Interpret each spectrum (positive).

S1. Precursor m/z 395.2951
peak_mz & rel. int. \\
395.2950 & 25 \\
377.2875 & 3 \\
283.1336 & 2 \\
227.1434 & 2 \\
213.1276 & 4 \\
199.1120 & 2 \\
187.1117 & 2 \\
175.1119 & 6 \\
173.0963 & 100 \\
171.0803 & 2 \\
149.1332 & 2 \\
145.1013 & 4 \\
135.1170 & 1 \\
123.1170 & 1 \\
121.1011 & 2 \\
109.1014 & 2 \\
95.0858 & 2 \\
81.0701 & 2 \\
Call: Ion formula C27H39O2+; adduct and structure open. (p = 0.94). Elutes at 11.2 min.
Peak assignments: 145.1013: C11H13+; 173.0963: C12H13O+; 175.1119: C12H15O+; 395.2950: precursor

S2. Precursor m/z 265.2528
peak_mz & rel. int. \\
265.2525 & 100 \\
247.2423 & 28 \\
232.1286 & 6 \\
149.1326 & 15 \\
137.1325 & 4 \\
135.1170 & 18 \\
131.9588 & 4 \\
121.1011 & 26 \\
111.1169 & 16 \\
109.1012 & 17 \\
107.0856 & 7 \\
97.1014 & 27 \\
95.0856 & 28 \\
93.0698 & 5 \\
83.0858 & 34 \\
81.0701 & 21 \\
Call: Ion formula C18H33O+; adduct and structure open. Class: Fatty Acyls. (p = 1.00). Elutes at 11.2 min.
Peak assignments: 81.0701: C6H9+; 83.0858: C6H11+; 93.0698: C7H9+; 95.0856: C7H11+; 97.1014: C7H13+; 107.0856: C8H11+; 109.1012: C8H13+; 111.1169: C8H15+; 121.1011: C9H13+; 135.1170: C10H15+; 137.1325: C10H17+; 149.1326: C11H17+; 247.2423: C18H31+; 265.2525: precursor

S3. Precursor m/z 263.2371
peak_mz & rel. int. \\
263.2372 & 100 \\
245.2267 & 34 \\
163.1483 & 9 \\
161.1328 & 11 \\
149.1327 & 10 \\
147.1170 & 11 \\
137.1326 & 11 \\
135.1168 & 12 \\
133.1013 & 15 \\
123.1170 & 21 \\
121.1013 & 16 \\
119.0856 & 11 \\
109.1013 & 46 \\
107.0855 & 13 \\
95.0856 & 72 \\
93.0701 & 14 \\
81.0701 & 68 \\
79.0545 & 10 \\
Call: Ion formula C18H31O+; adduct and structure open. Class: Fatty Acyls. (p = 1.00). Elutes at 10.9 min.
Peak assignments: 79.0545: C6H7+; 81.0701: C6H9+; 93.0701: C7H9+; 95.0856: C7H11+; 107.0855: C8H11+; 109.1013: C8H13+; 119.0856: C9H11+; 121.1013: C9H13+; 123.1170: C9H15+; 133.1013: C10H13+; 135.1168: C10H15+; 137.1326: C10H17+; 147.1170: C11H15+; 149.1327: C11H17+; 161.1328: C12H17+; 163.1483: C12H19+; 245.2267: C18H29+; 263.2372: precursor

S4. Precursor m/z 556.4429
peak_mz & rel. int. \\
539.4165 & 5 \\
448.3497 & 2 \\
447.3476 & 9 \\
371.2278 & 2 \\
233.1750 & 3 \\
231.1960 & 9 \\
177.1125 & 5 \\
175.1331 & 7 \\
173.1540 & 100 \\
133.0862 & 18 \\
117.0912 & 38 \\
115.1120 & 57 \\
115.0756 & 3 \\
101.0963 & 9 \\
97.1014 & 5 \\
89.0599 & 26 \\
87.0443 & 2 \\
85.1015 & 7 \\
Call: C28H62NO9+; most likely C28H58O9 as [M+NH4]+. No structure assigned. Class: Organooxygen compounds. (p = 0.98). Elutes at 10.6 min.
Peak assignments: 85.1015: C6H13+; 89.0599: C4H9O2+; 97.1014: C7H13+; 101.0963: C6H13O+; 115.1120: C7H15O+; 117.0912: C6H13O2+; 133.0862: C6H13O3+; 173.1540: C10H21O2+; 175.1331: C9H19O3+; 177.1125: C8H17O4+; 231.1960: C13H27O3+; 539.4165: C28H59O9+
Candidates for C28H58O9 [M+NH4]+, with the chance of each: CCCCOCC(C)OCC(C)OCC(C)OCC(C)OCC(C)OCC(C)OCC(C)OCC(C)O (0.26); CCCCOC(C)COC(C)COC(C)COC(C)COC(C)COC(C)COC(C)COC(C)CO (0.06); not listed (0.68)

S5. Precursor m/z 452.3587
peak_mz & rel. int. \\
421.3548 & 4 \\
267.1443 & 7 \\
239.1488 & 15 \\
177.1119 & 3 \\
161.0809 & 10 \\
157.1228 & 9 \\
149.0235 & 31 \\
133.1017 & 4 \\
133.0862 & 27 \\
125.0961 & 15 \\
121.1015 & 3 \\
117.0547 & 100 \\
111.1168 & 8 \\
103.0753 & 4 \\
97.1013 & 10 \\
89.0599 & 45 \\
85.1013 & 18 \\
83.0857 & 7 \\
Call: C23H50NO7+; most likely C23H46O7 as [M+NH4]+. No structure assigned. Class: Carboxylic acids and derivatives. (p = 0.96). Elutes at 11.1 min.
Peak assignments: 83.0857: C6H11+; 85.1013: C6H13+; 89.0599: C4H9O2+; 97.1013: C7H13+; 111.1168: C8H15+; 117.0547: C5H9O3+; 125.0961: C8H13O+; 133.0862: C6H13O3+; 157.1228: C9H17O2+; 161.0809: C7H13O4+; 239.1488: C10H23O6+; 267.1443: C11H23O7+

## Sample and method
Source given for the study: environmental samples
MS platform: Q Exactive
Extract: solid-phase extraction (PPL)
Material: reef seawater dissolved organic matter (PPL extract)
Setting: coral reef, Moorea
Study: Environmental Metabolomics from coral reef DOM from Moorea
